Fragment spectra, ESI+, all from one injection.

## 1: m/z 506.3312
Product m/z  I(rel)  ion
69.0706  116  C5H9+
81.0700  416  C6H9+
83.0857  170  C6H11+
93.0707  178  C7H9+
95.0855  447  C7H11+
97.1012  255  C7H13+
105.0710  162  C8H9+
107.0855  320  C8H11+
109.1012  426  C8H13+
119.0856  256  C9H11+
121.1012  402  C9H13+
123.1182  160
126.0221  1000  C2H8NO3S+
133.1012  390  C10H13+
135.1169  435  C10H15+
145.1012  205  C11H13+
147.1170  479  C11H15+
149.1326  256  C11H17+
159.1170  322  C12H15+
161.1324  398  C12H17+
163.1480  168  C12H19+
173.1325  177  C13H17+
175.1482  353  C13H19+
184.0735  198
187.1503  126
189.1665  220  C11H25S+
201.1640  665  C15H21+
203.1828  126  C12H27S+
215.1797  538  C16H23+
229.1987  110  C14H29S+
243.2145  151  C15H31S+
250.1150  218
381.3144  362
382.3257  148
447.3575  109
506.3311  857  precursor
Annotation: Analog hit: Taurochenodeoxycholic acid | CC(CCC(=O)NCCS(=O)(=O)O)C1CCC2C3C(O)CC4CC(O)CCC4(C)C3CCC12C | [M+H-2H2O]+ | delta +42.0470 | +C3H6. Ion formula C29H48NO4S+. The scaffold is a hypothesis. RT 4.9 min.

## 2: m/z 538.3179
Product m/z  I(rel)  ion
81.0699  193  C6H9+
86.0965  576  C5H12N+
95.0865  206  C7H11+
105.0709  129  C8H9+
107.0856  206  C8H11+
109.1023  122
119.0871  138
121.1022  154  C9H13+
126.0221  1000  C2H8NO3S+
130.0876  109
132.1021  739  C6H14NO2+
133.1028  163
135.1184  185
145.1030  133
147.1169  197  C11H15+
149.1341  115
159.1188  228
161.1324  294  C12H17+
173.1349  158  C10H21S+
175.1497  90
184.0736  654  C9H12O4+•
185.0793  178
185.1350  115  C11H21S+
187.1494  75  C14H19+
199.1498  61
201.1669  189  C12H25S+
215.1829  124  C13H27S+
236.0621  185
253.1981  115  C16H29S+
321.2575  281  C24H33+
322.2657  124  C24H34+•
377.2892  129
395.2990  62  C24H43O2S+ (C5H5NO4 lost)
502.2970  272  C29H44NO4S+ (2 H2O lost)
503.3134  117
520.3139  109
Annotation: Level 4: C29H48NO6S+. RT 4.3 min.

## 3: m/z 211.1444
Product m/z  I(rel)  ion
55.0549  47  C4H7+ (C7H12N2O2 lost)
56.9654  44
57.0706  47  C4H9+ (C7H10N2O2 lost)
67.0552  42  C5H7+ (C6H12N2O2 lost)
69.0705  67  C5H9+ (C6H10N2O2 lost)
70.0653  410  C4H8N+ (C7H11NO2 lost)
72.0814  70  C4H10N+ (C7H9NO2 lost)
83.0857  56  C6H11+ (C5H8N2O2 lost)
86.0965  716  C5H12N+ (C6H7NO2 lost)
88.0715  75
88.0756  363  C4H10NO+ (C7H9NO lost)
88.9413  47
95.0863  56  C7H11+ (C4H8N2O2 lost)
98.0605  116  C5H8NO+ (C6H11NO lost)
114.0925  51
147.1186  55
169.1179  47
188.7736  48
188.9277  212
193.9321  83
195.0780  63
205.2304  53
211.1444  1000  precursor
Annotation: Ion formula C11H19N2O2+; adduct and structure open. RT 8.7 min.
Candidates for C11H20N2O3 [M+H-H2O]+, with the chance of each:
Pro-ile, CCC(C)C(NC(=O)C1CCCN1)C(=O)O, p=0.10
none of these, p=0.90

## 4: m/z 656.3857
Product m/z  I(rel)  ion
85.0653  31
95.0864  55  C7H11+
119.0872  41
126.0221  1000  C2H8NO3S+
145.1022  33
147.1172  64  C11H15+
159.1188  91
161.1328  63  C12H17+
173.1349  45  C10H21S+
199.1512  40
208.0662  38
213.1662  35
266.1051  69  C10H20NO5S+
319.2415  69  C24H31+
337.2524  150  C24H33O+
338.2603  35
355.2622  113  C24H35O2+
447.3542  39
462.2663  186  C26H40NO4S+ (C8H18O5 lost)
463.2778  62
480.2777  220  C26H42NO5S+ (C8H16O4 lost)
481.2803  69
Annotation: Likely formula C34H57NO9S ([M+H]+, ion C34H58NO9S+). Class: Steroids and steroid derivatives. RT 4.3 min.

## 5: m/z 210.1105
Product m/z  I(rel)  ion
55.0550  111  C4H7+ (C5H10NNaO3 lost)
67.0548  72  C5H7+ (C4H10NNaO3 lost)
69.0702  81  C5H9+ (C4H8NNaO3 lost)
70.0654  645  C4H8N+ (C5H9NaO3 lost)
81.0336  441  C5H5O+ (C4H12NNaO2 lost)
81.0707  206  C6H9+ (C3H8NNaO3 lost)
83.0501  141  C5H7O+ (C4H10NNaO2 lost)
83.0856  240  C6H11+ (C3H6NNaO3 lost)
86.0965  1000  C5H12N+ (C4H5NaO3 lost)
91.0549  183  C7H7+ (C2H10NNaO3 lost)
93.0708  162  C7H9+ (C2H8NNaO3 lost)
95.0499  197  C6H7O+ (C3H10NNaO2 lost)
95.0862  66  C7H11+ (C2H6NNaO3 lost)
98.0611  236  C5H8NO+ (C4H9NaO2 lost)
105.0710  136  C8H9+ (CH8NNaO3 lost)
109.0656  110  C7H9O+ (C2H8NNaO2 lost)
119.0868  174
124.0771  148
129.0712  60
131.0865  114
133.1025  121
137.0978  62
138.1291  66
147.0823  160
147.1189  159
149.0975  74
151.0401  60
151.1127  83
157.1033  138
166.1244  73
167.0725  128
175.1140  181
183.1525  152
192.1042  62
193.1225  289
210.1144  418
Annotation: Ion formula C9H17NNaO3+; adduct and structure open. This ion alone may not settle the call. RT 2.3 min.

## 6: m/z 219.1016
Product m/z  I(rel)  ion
84.0817  65
120.0808  186
129.0701  89  C10H9+ (C3H6O3 lost)
131.0855  270  C10H11+ (C3H4O3 lost)
141.0702  139  C11H9+ (C2H6O3 lost)
157.0668  138
158.0743  76
159.0804  249  C11H11O+ (C2H4O2 lost)
160.0858  55
161.0620  66
169.0648  98  C12H9O+ (CH6O2 lost)
170.0744  54
174.0679  375  C11H10O2+•
175.0740  138
186.0674  96
189.0911  978  C12H13O2+ (CH2O lost)
190.0949  173
191.1095  78
201.0911  377  C13H13O2+ (H2O lost)
202.0960  35
203.1457  48
219.1013  1000  precursor
Annotation: Formula only (level 4): ion C13H15O3+; adduct uncertain. RT 2.4 min.

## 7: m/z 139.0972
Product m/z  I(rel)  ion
56.0499  150  C3H6N+ (C3H5N3 lost)
57.0451  61  C2H5N2+ (C4H6N2 lost)
57.9352  72
58.0291  107
58.0655  67  C3H8N+ (C3H3N3 lost)
59.0608  45  C2H7N2+ (C4H4N2 lost)
68.0497  45  C4H6N+ (C2H5N3 lost)
69.0450  40  C3H5N2+ (C3H6N2 lost)
70.0653  72  C4H8N+ (C2H3N3 lost)
71.0606  61  C3H7N2+ (C3H4N2 lost)
72.0810  47  C4H10N+ (C2HN3 lost)
72.9373  50
81.0448  73  C4H5N2+ (C2H6N2 lost)
82.0652  69  C5H8N+ (CH3N3 lost)
83.0604  53  C4H7N2+ (C2H4N2 lost)
95.0603  96  C5H7N2+ (CH4N2 lost)
96.0555  43  C4H6N3+ (C2H5N lost)
96.0807  55
97.0760  200  C5H9N2+ (CH2N2 lost)
98.0712  1000  C4H8N3+ (C2H3N lost)
98.0963  59
98.9613  37
99.0552  191
99.0916  83  C5H11N2+ (CN2 lost)
111.0553  69
111.0916  54
111.9683  66
112.0871  36
113.9637  90
116.9719  496
121.0760  42
122.0713  566  C6H8N3+ (NH3 lost)
123.0553  43
123.0917  62
131.9744  43
139.0979  121  precursor
Annotation: Ion formula C6H11N4+; adduct and structure open. RT 5.6 min.

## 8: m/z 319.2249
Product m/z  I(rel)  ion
55.0547  47  C4H7+
57.0704  57  C4H9+
67.0546  88  C5H7+
69.0702  85  C5H9+
71.0859  97  C5H11+
73.0287  47
79.0544  78  C6H7+
81.0700  117  C6H9+
85.1012  49  C6H13+
87.0441  57
91.0542  65  C7H7+
93.0700  117  C7H9+
95.0856  138  C7H11+
99.0804  47  C6H11O+
105.0700  99  C8H9+
107.0494  70  C7H7O+
107.0858  96  C8H11+
109.1014  63  C8H13+
119.0858  99  C9H11+
121.1013  83  C9H13+ (C11H18O3 lost)
123.0805  133  C8H11O+ (C12H20O2 lost)
123.1171  47  C9H15+ (C11H16O3 lost)
131.0856  61  C10H11+ (C10H20O3 lost)
133.1015  67  C10H13+ (C10H18O3 lost)
135.1172  90  C10H15+ (C10H16O3 lost)
147.1169  55  C11H15+ (C9H16O3 lost)
151.1118  50  C10H15O+ (C10H16O2 lost)
161.1327  65  C12H17+ (C8H14O3 lost)
189.1638  79
191.1434  59  C13H19O+ (C7H12O2 lost)
205.1587  65
283.2464  56
301.2200  71
301.2570  54
303.2307  82
319.2242  1000  precursor
Annotation: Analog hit: FA 20:4 | [M+H]+ | delta +13.9793 | +O -H2. Likely C20H30O3, observed as [M+H]+. The formula is firmer than the structure. RT 5.4 min.

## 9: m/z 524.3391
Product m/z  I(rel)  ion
69.0707  114  C5H9+
81.0700  286  C6H9+
86.0973  111
93.0709  140  C7H9+
95.0855  451  C7H11+
97.1014  166  C7H13+
105.0710  129  C8H9+
107.0856  250  C8H11+
108.0490  146
109.1012  309  C8H13+
119.0856  239  C9H11+
121.1014  253  C9H13+
123.1183  123
126.0221  1000  C2H8NO3S+
133.1028  159
135.1171  298  C10H15+
145.1032  162
147.1190  325
149.1330  199  C11H17+
159.1170  224  C12H15+
161.1324  332  C12H17+
165.0910  421
173.1350  138  C10H21S+
175.1481  258  C13H19+
187.1507  142  C11H23S+
189.1663  118  C11H25S+
201.1642  397  C15H21+
203.1824  108  C12H27S+
215.1801  333  C16H23+
229.1986  118  C14H29S+
243.2150  118  C15H31S+
344.1944  109
381.3173  238
400.2486  349
506.3284  542
507.3345  207
Annotation: Level 3: related to the [M+H-H2O]+ ion of (((7a,12b)-7,12-dihydroxy-24-oxocholan-24-yl)amino)ethanesulfonic acid, CC(CCC(=O)NCCS(=O)(=O)O)C1CCC2C3C(O)CC4CCCCC4(C)C3CC(O)C12C, with +C3H6 (+42.0470 Da). Ion formula C29H50NO5S+. The link is tentative. RT 4.9 min.

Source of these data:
Organism: Mus musculus
Mass spectrometer: Q-Exactive
Preparation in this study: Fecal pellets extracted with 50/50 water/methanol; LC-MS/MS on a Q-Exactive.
Sample metadata: dose: 8 weeks; genotype: LDLR knockout; setting: In chamber; latitude and longitude as deposited: 32.84 N, 117.26 W; extract: 50/50 water/methanol; material: feces; time: collection 11; treatment: intermittent hypoxia (IHH); medium: high-fat diet; cage: 2
Title: Mouse Fecal Metabolites
Tags: Mouse, Fecal, Feces
Repository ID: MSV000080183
